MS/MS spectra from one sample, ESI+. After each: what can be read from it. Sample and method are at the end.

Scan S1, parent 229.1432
- ++++ [over 50%]: 67.0546 [C5H7+]; 109.1012 [C8H13+]
- +++ [15 to 50%]: 173.1173 [C9H17O3+ (C3H4O lost)]; 229.1433 [precursor]
- ++ [4 to 15%]: 57.0340 [C3H5O+]; 81.0701 [C6H9+]; 83.0857 [C6H11+]; 93.0699 [C7H9+]; 95.0856 [C7H11+]; 97.1012 [C7H13+]; 99.0440 [C5H7O2+]; 110.1045; 111.0804 [C7H11O+]; 119.0856 [C9H11+]; 125.0961 [C8H13O+]; 137.0961 [C9H13O+ (C3H8O3 lost)]; 153.0910 [C9H13O2+ (C3H8O2 lost)]; 155.1067 [C9H15O2+ (C3H6O2 lost)]
ID: Likely formula C12H20O4 ([M+H]+, ion C12H21O4+). Retention 140 s.

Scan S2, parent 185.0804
- ++++ [over 50%]: 153.0547 [C8H9O3+ (CH4O lost)]
- +++ [15 to 50%]: 99.0805 [C6H11O+ (C3H2O3 lost)]; 125.0597 [C7H9O2+ (C2H4O2 lost)]; 154.0625 [C8H10O3+•]; 185.0809 [precursor]
- ++ [4 to 15%]: 71.0495 [C4H7O+]; 84.9598; 87.0805 [C5H11O+ (C4H2O3 lost)]; 95.0856 [C7H11+ (C2H2O4 lost)]; 97.0648 [C6H9O+ (C3H4O3 lost)]; 107.0856 [C8H11+ (CH2O4 lost)]; 110.0362; 111.0805 [C7H11O+ (C2H2O3 lost)]; 121.1012; 125.0960; 149.1326; 167.1430; 170.0575
ID: Likely formula C9H12O4 ([M+H]+, ion C9H13O4+). Retention 143 s.
Candidates for C9H12O4 [M+H]+, with the chance of each: 3,4,5-Trimethoxyphenol, COc1cc(O)cc(OC)c1OC: 0.44; 2,3,5-trimethoxyphenol, COc1cc(O)c(OC)c(OC)c1: 0.21; 2,4,5-trimethoxyphenol, COc1cc(OC)c(OC)cc1O: 0.07; 2,4,6-Trimethoxyphenol, COc1cc(OC)c(O)c(OC)c1: 0.07; none of these: 0.21

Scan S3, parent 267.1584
- ++++ [over 50%]: 69.0338 [C4H5O+]; 99.0441 [C5H7O2+]; 209.1172 [C12H17O3+ (C3H6O lost)]; 231.1379 [C15H19O2+ (2 H2O lost)]; 249.1484 [C15H21O3+ (H2O lost)]; 267.1571 [precursor]
- +++ [15 to 50%]: 85.0649 [C5H9O+]; 107.0856 [C8H11+]; 109.0649 [C7H9O+]; 123.0804 [C8H11O+]; 149.0962 [C10H13O+]; 163.1118 [C11H15O+]; 167.1067 [C10H15O2+]; 181.1223 [C11H17O2+ (C4H6O2 lost)]; 189.1274 [C13H17O+ (C2H6O3 lost)]; 191.1067 [C12H15O2+ (C3H8O2 lost)]; 207.1381 [C13H19O2+ (C2H4O2 lost)]; 249.1120
ID: Composition C15H23O4+; not identified further. Retention 144 s.

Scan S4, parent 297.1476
- ++++ [over 50%]: 99.0805 [C6H11O+]; 211.0754 [C14H11O2+ (C5H10O lost)]; 223.0755 [C15H11O2+ (C4H10O lost)]; 237.0910 [C16H13O2+ (C3H8O lost)]; 279.1374 [C19H19O2+ (H2O lost)]; 297.1479 [precursor]
- +++ [15 to 50%]: 81.0701 [C6H9+]; 199.0753 [C13H11O2+ (C6H10O lost)]; 213.0912 [C14H13O2+ (C5H8O lost)]; 238.0950; 251.1064 [C17H15O2+ (C2H6O lost)]; 261.1268 [C19H17O+ (2 H2O lost)]; 280.1407
- ++ [4 to 15%]: 197.0597 [C13H9O2+]; 219.0810 [C16H11O+ (C3H10O2 lost)]; 224.0792; 225.0913 [C15H13O2+ (C4H8O lost)]; 250.0985
ID: Likely formula C19H20O3 ([M+H]+, ion C19H21O3+). Retention 144 s.
Candidates for C19H20O3 [M+H]+, with the chance of each: acerogenin E, O=C1CCCCc2ccc(O)c(c2)-c2cc(ccc2O)CC1: 0.17; none of these: 0.83

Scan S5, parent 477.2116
- ++++ [over 50%]: 279.1375 [C19H19O2+]; 297.1479 [C19H21O3+]
- +++ [15 to 50%]: 85.0285 [C4H5O2+]; 99.0805 [C6H11O+]; 211.0753 [C14H11O2+]; 223.0755 [C15H11O2+]; 237.0909 [C16H13O2+]; 251.1063 [C17H15O2+]; 261.1271 [C19H17O+]; 280.1409; 298.1514
- ++ [4 to 15%]: 81.0701 [C6H9+]; 197.0597 [C13H9O2+]; 199.0753 [C13H11O2+]; 213.0910 [C14H13O2+]; 224.0795; 225.0912 [C15H13O2+]; 238.0956
ID: Likely formula C25H32O9 ([M+H]+, ion C25H33O9+). Retention 144 s.

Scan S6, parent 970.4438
- ++++ [over 50%]: 279.1375 [C19H19O2+]; 297.1479 [C19H21O3+]
- +++ [15 to 50%]: 298.1513
- ++ [4 to 15%]: 99.0805 [C6H11O+]; 211.0754 [C14H11O2+]; 223.0756 [C15H11O2+]; 237.0910 [C16H13O2+]; 251.1065 [C17H15O2+]; 261.1270 [C19H17O+]; 280.1408; 315.1587 [C19H23O4+]
- + [up to 4%]: 85.0285
ID: Likely formula C25H32O9 ([2M+NH4]+, ion C50H68NO18+). Another ion of the same compound would help confirm this. Retention 144 s.

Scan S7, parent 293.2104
- ++++ [over 50%]: 81.0700 [C6H9+]; 85.0649 [C5H9O+]; 93.0699 [C7H9+]; 95.0855 [C7H11+]; 99.0440 [C5H7O2+]; 107.0855 [C8H11+]; 109.0648 [C7H9O+]; 119.0855 [C9H11+]; 121.1012 [C9H13+]; 123.0804 [C8H11O+]; 127.1117 [C8H15O+]; 135.1167 [C10H15+]; 139.1116 [C9H15O+]; 147.1167 [C11H15+]; 153.0910 [C9H13O2+]; 203.1273; 241.1435; 259.1539
ID: Composition C18H29O3+; not identified further. Retention 146 s.

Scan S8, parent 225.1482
- ++++ [over 50%]: 191.1066 [C12H15O2+ (CH6O lost)]; 207.1379 [C13H19O2+ (H2O lost)]
- +++ [15 to 50%]: 95.0492 [C6H7O+]; 95.0854 [C7H11+]; 99.0440 [C5H7O2+]; 107.0855 [C8H11+]; 109.0285 [C6H5O2+]; 109.0648 [C7H9O+]; 111.0804 [C7H11O+]; 123.0802 [C8H11O+]; 147.1168 [C11H15+ (C2H6O3 lost)]; 149.0961 [C10H13O+ (C3H8O2 lost)]; 161.0961 [C11H13O+ (C2H8O2 lost)]; 163.1119 [C11H15O+ (C2H6O2 lost)]; 189.0909; 189.1272 [C13H17O+ (2 H2O lost)]; 209.1172 [C12H17O3+ (CH4 lost)]; 225.1475 [precursor]
ID: Likely formula C13H20O3 ([M+H]+, ion C13H21O3+). Retention 146 s.

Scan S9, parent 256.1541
- ++++ [over 50%]: 95.0492 [C6H7O+]; 101.0597 [C5H9O2+]; 105.0336 [C7H5O+]; 221.1175 [C13H17O3+ (H2O + NH3 lost)]; 239.1278 [C13H19O4+ (NH3 lost)]
- +++ [15 to 50%]: 81.0701 [C6H9+]; 93.0700 [C7H9+]; 95.0856 [C7H11+]; 99.0441 [C5H7O2+]; 111.0805 [C7H11O+]; 121.0285 [C7H5O2+]; 129.0546 [C6H9O3+]; 133.1013 [C10H13+]; 141.0910 [C8H13O2+]; 149.0598; 179.1066 [C11H15O2+ (C2H7NO2 lost)]; 193.1223 [C12H17O2+ (CH5NO2 lost)]; 203.1067 [C13H15O2+ (2 H2O + NH3 lost)]
ID: Likely formula C13H18O4 ([M+NH4]+, ion C13H22NO4+). Retention 148 s.

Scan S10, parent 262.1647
- ++++ [over 50%]: 191.1066 [C12H15O2+ (H9NO3 lost)]; 227.1279 [C12H19O4+ (H2O + NH3 lost)]
- +++ [15 to 50%]: 111.0440 [C6H7O2+]; 163.1118 [C11H15O+ (CH9NO4 lost)]; 181.1223 [C11H17O2+ (CH7NO3 lost)]; 209.1172 [C12H17O3+ (2 H2O + NH3 lost)]
- ++ [4 to 15%]: 67.0546 [C5H7+]; 81.0700 [C6H9+]; 109.1012 [C8H13+]; 123.1168 [C9H15+]; 135.1167 [C10H15+]; 145.1011 [C11H13+]; 153.1274 [C10H17O+]; 173.0961 [C12H13O+ (H11NO4 lost)]; 182.1256; 187.1328 [C10H19O3+ (C2H5NO2 lost)]; 192.1099; 228.1312
ID: Likely formula C12H20O5 ([M+NH4]+, ion C12H24NO5+). Retention 148 s.
Candidates for C12H20O5 [M+NH4]+, with the chance of each: 4-Oxododecanedioic acid, O=C(O)CCCCCCCC(=O)CCC(=O)O: 0.30; 6-Oxododecanedioic acid, O=C(O)CCCCCC(=O)CCCCC(=O)O: 0.04; none of these: 0.66

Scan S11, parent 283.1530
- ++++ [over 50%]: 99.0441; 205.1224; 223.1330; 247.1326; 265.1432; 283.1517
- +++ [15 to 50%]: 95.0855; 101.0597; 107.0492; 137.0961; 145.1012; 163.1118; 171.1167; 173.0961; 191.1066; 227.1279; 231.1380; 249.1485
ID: Unknown. Retention 149 s.

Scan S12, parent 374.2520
- ++++ [over 50%]: 99.0441 [C5H7O2+]; 107.0856 [C8H11+]; 123.0805 [C8H11O+]; 125.0962 [C8H13O+]; 153.0911 [C9H13O2+]; 211.1329 [C12H19O3+]; 275.2005 [C18H27O2+ (CH9NO4 lost)]; 293.1746 [C17H25O4+ (C2H11NO2 lost)]; 293.2110 [C18H29O3+ (CH7NO3 lost)]
- +++ [15 to 50%]: 95.0856 [C7H11+]; 109.0649 [C7H9O+]; 127.0753 [C7H11O2+]; 141.0911 [C8H13O2+]; 143.1067 [C8H15O2+]; 149.0962 [C10H13O+]; 155.1067 [C9H15O2+]; 183.1018 [C10H15O3+]; 311.1849 [C17H27O5+ (C2H9NO lost)]
ID: Likely formula C19H32O6 ([M+NH4]+, ion C19H36NO6+). Retention 150 s.

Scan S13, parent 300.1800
- ++++ [over 50%]: 107.0491 [C7H7O+]; 223.1330 [C13H19O3+ (C2H7NO2 lost)]; 265.1431 [C15H21O4+ (H2O + NH3 lost)]; 283.1534 [C15H23O5+ (NH3 lost)]
- +++ [15 to 50%]: 99.0440 [C5H7O2+]; 101.0597 [C5H9O2+]; 135.1167 [C10H15+]; 137.0960 [C9H13O+]; 163.1118 [C11H15O+]; 205.1223 [C13H17O2+ (C2H9NO3 lost)]; 227.1278 [C12H19O4+ (C3H7NO lost)]; 247.1327 [C15H19O3+ (2 H2O + NH3 lost)]; 266.1465
- ++ [4 to 15%]: 95.0855 [C7H11+]; 108.0524; 145.1012 [C11H13+]; 187.1117 [C13H15O+]; 224.1363
ID: Likely formula C15H22O5 ([M+NH4]+, ion C15H26NO5+). Retention 151 s.
Candidates for C15H22O5 [M+NH4]+, with the chance of each: artemisinin, CC1CCC2C(C)C(=O)OC3OC4(C)CCC1C32OO4: 0.08; Pleurospiroketal A, C=C1C2CCC(C)(O)C(O)C2OC12OC(C)(C)CC2=O: 0.04; 4,4-bis(2-oxopropyl)nonane-2,5,8-trione, CC(=O)CCC(=O)C(CC(C)=O)(CC(C)=O)CC(C)=O: 0.04; C=C1C(=O)OC(CC(C)=O)C1CC(=O)C(C)CCCO: 0.03; none of these: 0.81

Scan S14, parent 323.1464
- ++++ [over 50%]: 323.1467 [precursor]
- + [up to 4%]: 81.0700 [C6H9+]; 93.0698 [C7H9+]; 95.0491 [C6H7O+]; 95.0855 [C7H11+]; 97.0648 [C6H9O+]; 99.0440 [C5H7O2+]; 107.0855 [C8H11+]; 109.0649 [C7H9O+]; 123.0803 [C8H11O+]; 125.0959 [C8H13O+]; 135.0804 [C9H11O+]; 139.0754 [C8H11O2+]; 149.0600 [C9H9O2+]; 149.0962 [C10H13O+]; 153.0912 [C9H13O2+]; 165.0910 [C10H13O2+]; 305.1741
ID: Composition C15H24NaO6+; not identified further. Another ion of the same compound would help confirm this. Retention 152 s.

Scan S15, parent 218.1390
- ++++ [over 50%]: 113.0961 [C7H13O+]; 141.0910 [C8H13O2+ (C2H7NO2 lost)]
- +++ [15 to 50%]: 123.0804 [C8H11O+ (C2H9NO3 lost)]; 160.0520; 178.0645; 201.1119 [C10H17O4+ (NH3 lost)]
- ++ [4 to 15%]: 81.0700 [C6H9+]; 85.0286 [C4H5O2+]; 95.0855 [C7H11+]; 99.0441 [C5H7O2+]; 107.0491 [C7H7O+]; 114.0995; 142.0945; 146.0728; 159.1170; 169.0594; 175.0753; 199.0755
ID: Likely formula C10H16O4 ([M+NH4]+, ion C10H20NO4+). Retention 152 s.

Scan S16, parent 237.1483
- ++++ [over 50%]: 139.0753 [C8H11O2+ (C6H10O lost)]; 237.1478 [precursor]
- +++ [15 to 50%]: 71.0494 [C4H7O+]; 93.0700 [C7H9+]; 95.0856 [C7H11+]; 99.0805 [C6H11O+]; 107.0856 [C8H11+]; 109.0648 [C7H9O+]; 123.0804 [C8H11O+]; 127.1119 [C8H15O+]; 149.0963 [C10H13O+ (C4H8O2 lost)]; 150.0912; 151.0755 [C9H11O2+ (C5H10O lost)]; 219.1380 [C14H19O2+ (H2O lost)]
- ++ [4 to 15%]: 81.0700 [C6H9+]; 121.1012 [C9H13+]; 161.0964 [C11H13O+ (C3H8O2 lost)]; 168.1020
ID: Composition C14H21O3+; not identified further. Retention 155 s.

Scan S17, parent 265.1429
- ++++ [over 50%]: 93.0700 [C7H9+]; 99.0441 [C5H7O2+]; 165.0911 [C10H13O2+]; 265.1424 [precursor]
- +++ [15 to 50%]: 85.0649 [C5H9O+]; 95.0855 [C7H11+]; 101.0599 [C5H9O2+]; 109.0648 [C7H9O+]; 119.0856 [C9H11+]; 123.0805 [C8H11O+]; 135.0804 [C9H11O+]; 137.0962 [C9H13O+]; 161.0964 [C11H13O+]; 181.0860 [C10H13O3+ (C5H8O lost)]; 183.1018 [C10H15O3+ (C5H6O lost)]; 187.1117 [C13H15O+ (C2H6O3 lost)]; 205.1223 [C13H17O2+ (C2H4O2 lost)]; 247.1330 [C15H19O3+ (H2O lost)]
ID: Composition C15H21O4+; not identified further. Retention 156 s.

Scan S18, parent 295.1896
- ++++ [over 50%]: 125.0961 [C8H13O+]; 149.0598 [C9H9O2+]; 167.1067 [C10H15O2+]; 195.1015 [C11H15O3+]
- +++ [15 to 50%]: 93.0699 [C7H9+]; 95.0856 [C7H11+]; 99.0440 [C5H7O2+]; 107.0855 [C8H11+]; 109.0648 [C7H9O+]; 111.0804 [C7H11O+]; 121.1012 [C9H13+]; 133.1012 [C10H13+]; 149.0962 [C10H13O+]; 151.1118 [C10H15O+]; 153.0910 [C9H13O2+]; 209.1173 [C12H17O3+ (C5H10O lost)]; 277.1794 [C17H25O3+ (H2O lost)]; 295.1885 [precursor]
ID: Composition C17H27O4+; not identified further. Retention 156 s.

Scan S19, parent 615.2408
- ++++ [over 50%]: 89.0598 [C4H9O2+]; 107.0490 [C7H7O+]; 121.0283 [C7H5O2+]; 181.0495 [C9H9O4+]; 615.2414 [precursor]
- +++ [15 to 50%]: 69.0340 [C4H5O+]; 73.0287 [C3H5O2+]; 87.0440 [C4H7O2+]; 93.0699 [C7H9+]; 95.0858 [C7H11+]; 99.0441 [C5H7O2+]; 107.0858 [C8H11+]; 109.0648 [C7H9O+]; 133.0856 [C6H13O3+]; 139.0386 [C7H7O3+]; 161.0598 [C10H9O2+]; 167.0700 [C9H11O3+]
- ++ [4 to 15%]: 137.0592 [C8H9O2+]
ID: Likely formula C30H40O12 ([M+Na]+, ion C30H40NaO12+). Retention 157 s.

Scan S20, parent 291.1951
- ++++ [over 50%]: 99.0441 [C5H7O2+]; 147.1168 [C11H15+]
- +++ [15 to 50%]: 105.0699 [C8H9+]; 107.0856 [C8H11+]; 109.0648 [C7H9O+]; 109.1012 [C8H13+]; 119.0856 [C9H11+]; 123.0804 [C8H11O+]; 133.1012 [C10H13+]; 135.0804 [C9H11O+]; 137.0961 [C9H13O+]; 141.0910 [C8H13O2+]; 145.1012 [C11H13+]; 163.1118 [C11H15O+]; 173.1325 [C13H17+]; 215.1433 [C15H19O+ (C3H8O2 lost)]; 273.1846 [C18H25O2+ (H2O lost)]; 291.1952 [precursor]
ID: Composition C18H27O3+; not identified further. Retention 157 s.

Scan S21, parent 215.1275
- ++++ [over 50%]: 123.0804 [C8H11O+ (C3H8O3 lost)]; 151.0754 [C9H11O2+ (C2H8O2 lost)]
- +++ [15 to 50%]: 95.0856 [C7H11+]; 105.0699 [C8H9+]
- ++ [4 to 15%]: 79.0544 [C6H7+]; 81.0701 [C6H9+]; 124.0838; 133.0648 [C9H9O+ (C2H10O3 lost)]; 152.0788; 197.1171 [C11H17O3+ (H2O lost)]
- + [up to 4%]: 141.0910; 169.0861
ID: Likely formula C11H18O4 ([M+H]+, ion C11H19O4+). Retention 158 s.
Candidates for C11H18O4 [M+H]+, with the chance of each: COC(=O)CCC=CCCCC(=O)OC (in silico): 0.11; dimethyl 2-(4-methylpent-4-enyl)propanedioate, C=C(C)CCCC(C(=O)OC)C(=O)OC: 0.09; dimethyl (Z)-3-methyloct-2-enedioate, COC(=O)C=C(C)CCCCC(=O)OC: 0.04; none of these: 0.76

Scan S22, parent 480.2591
- ++++ [over 50%]: 107.0492 [C7H7O+]
- +++ [15 to 50%]: 189.1273 [C13H17O+]; 283.1688 [C19H23O2+]
- ++ [4 to 15%]: 85.0285 [C4H5O2+]; 108.0524; 133.0647 [C9H9O+]; 147.0804 [C10H11O+]; 284.1721
- + [up to 4%]: 190.1308
ID: Putatively 2-[1,7-bis(4-hydroxyphenyl)heptan-3-yloxy]-6-(hydroxymethyl)oxane-3,4,5-triol (C25H34O8, [M+NH4]+): OCC1OC(OC(CCCCc2ccc(O)cc2)CCc2ccc(O)cc2)C(O)C(O)C1O Isomers are not excluded. Retention 159 s.

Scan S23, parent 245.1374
- ++++ [over 50%]: 227.1280 [C12H19O4+ (H2O lost)]
- +++ [15 to 50%]: 97.1013 [C7H13+]; 125.0962 [C8H13O+]; 135.1168 [C10H15+]; 163.1119 [C11H15O+ (CH6O4 lost)]; 228.1313
- ++ [4 to 15%]: 55.0548 [C4H7+]; 81.0701 [C6H9+]; 83.0856 [C6H11+]; 93.0699 [C7H9+]; 95.0855 [C7H11+]; 107.0492 [C7H7O+]; 107.0855 [C8H11+]; 121.1012 [C9H13+]; 145.1010 [C11H13+]; 181.1222 [C11H17O2+ (CH2O2 + H2O lost)]; 189.1121 [C9H17O4+ (C3H4O lost)]; 245.1369 [precursor]
ID: Tentative composition C12H21O5+. Retention 161 s.

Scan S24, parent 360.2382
- ++++ [over 50%]: 59.0496 [C3H7O+]; 71.0495 [C4H7O+]; 99.0441 [C5H7O2+]; 125.0961 [C8H13O+]; 209.1536 [C13H21O2+]; 307.1897 [C18H27O4+ (2 H2O + NH3 lost)]
- +++ [15 to 50%]: 95.0855 [C7H11+]; 101.0598 [C5H9O2+]; 107.0855 [C8H11+]; 109.0649 [C7H9O+]; 119.0855 [C9H11+]; 123.0803 [C8H11O+]; 133.1012 [C10H13+]; 151.1118 [C10H15O+]; 155.1067 [C9H15O2+]; 163.0754 [C10H11O2+]; 279.1949 [C17H27O3+ (CH7NO3 lost)]; 325.2010 [C18H29O5+ (H2O + NH3 lost)]
ID: Likely formula C18H30O6 ([M+NH4]+, ion C18H34NO6+). Retention 161 s.

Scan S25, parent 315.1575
- ++++ [over 50%]: 107.0491 [C7H7O+]; 133.0648 [C9H9O+]
- +++ [15 to 50%]: 149.0598
- ++ [4 to 15%]: 99.0441; 105.0336; 108.0524; 134.0681; 159.0805 [C11H11O+]; 177.0911; 191.1066
- + [up to 4%]: 71.0494; 121.0648 [C8H9O+]; 281.1740
ID: Level 3: C19H22O4 | [M+H]+ | Platyphyllonol or isomer | O=C(CCc1ccc(O)cc1)CC(O)CCc1ccc(O)cc1. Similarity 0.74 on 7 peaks. Retention 162 s.

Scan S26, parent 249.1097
- ++++ [over 50%]: 249.1097 [precursor]
- + [up to 4%]: 59.0497 [C3H7O+]; 87.0442 [C4H7O2+]; 93.0698 [C7H9+]; 95.0856 [C7H11+]; 98.9754; 99.0441 [C5H7O2+]; 107.0855 [C8H11+]; 109.0648 [C7H9O+]; 121.1012 [C9H13+]; 145.1011 [C11H13+]; 158.9965; 161.0948 [C9H14NaO+ (C3H4O3 lost)]; 169.0593; 178.0641; 220.0748; 229.0800; 231.1396
ID: Likely formula C12H18O4 ([M+Na]+, ion C12H18NaO4+). Retention 162 s.

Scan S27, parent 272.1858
- ++++ [over 50%]: 97.0649 [C6H9O+]; 141.0910 [C8H13O2+]; 250.0857
- +++ [15 to 50%]: 67.0547 [C5H7+]; 81.0701 [C6H9+]; 93.0700 [C7H9+]; 95.0856 [C7H11+]; 99.0443 [C5H7O2+]; 107.0855 [C8H11+]; 109.1012 [C8H13+]; 121.1012 [C9H13+]; 123.0804 [C8H11O+]; 133.1013 [C10H13+]; 135.1168 [C10H15+]; 145.1012 [C11H13+]; 211.0755; 255.1577 [C14H23O4+ (NH3 lost)]; 259.0908
ID: Likely formula C14H22O4 ([M+NH4]+, ion C14H26NO4+). Retention 162 s.

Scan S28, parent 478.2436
- ++++ [over 50%]: 211.0754 [C14H11O2+]; 281.1532 [C19H21O2+]
- +++ [15 to 50%]: 282.1566
- ++ [4 to 15%]: 85.0285 [C4H5O2+]; 145.0495 [C6H9O4+]; 197.0597 [C13H9O2+]; 199.0752 [C13H11O2+]; 212.0788; 225.0911 [C15H13O2+]; 239.1067 [C16H15O2+]
- + [up to 4%]: 127.0391; 299.1638
ID: Likely formula C25H32O8 ([M+NH4]+, ion C25H36NO8+). Retention 163 s.

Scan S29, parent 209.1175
- ++++ [over 50%]: 93.0699 [C7H9+]; 95.0855 [C7H11+]; 107.0855 [C8H11+]; 135.1168 [C10H15+ (C2H2O3 lost)]; 145.1012 [C11H13+ (CH2O2 + H2O lost)]; 163.1118 [C11H15O+ (CH2O2 lost)]
- +++ [15 to 50%]: 67.0546 [C5H7+]; 79.0544 [C6H7+]; 81.0700 [C6H9+]; 83.0857; 84.9598; 99.0441; 106.0413; 119.0855 [C9H11+ (C3H6O3 lost)]; 121.0648 [C8H9O+ (C4H8O2 lost)]; 121.1012 [C9H13+ (C3H4O3 lost)]; 149.0598 [C9H9O2+ (C3H8O lost)]; 151.1118
ID: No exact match. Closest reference: Dihydroactinidiolide, CC1(C)CCCC2(C)OC(=O)C=C12 ([M+H]+ 181.1223), shifted by +27.9949 (+CO). That gives C12H16O3 ([M+H]+). The scaffold is a hypothesis. Retention 163 s.

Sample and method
Organism or sample type: Homo sapiens
Instrument: Q Exactive
Run details: method: C18 reverse phase, positive ESI, Q Exactive; time: day 5; extract: ethanol-water (9:1); material: arm skin swab
Tags: SEED, untargeted metabolomics, fecal
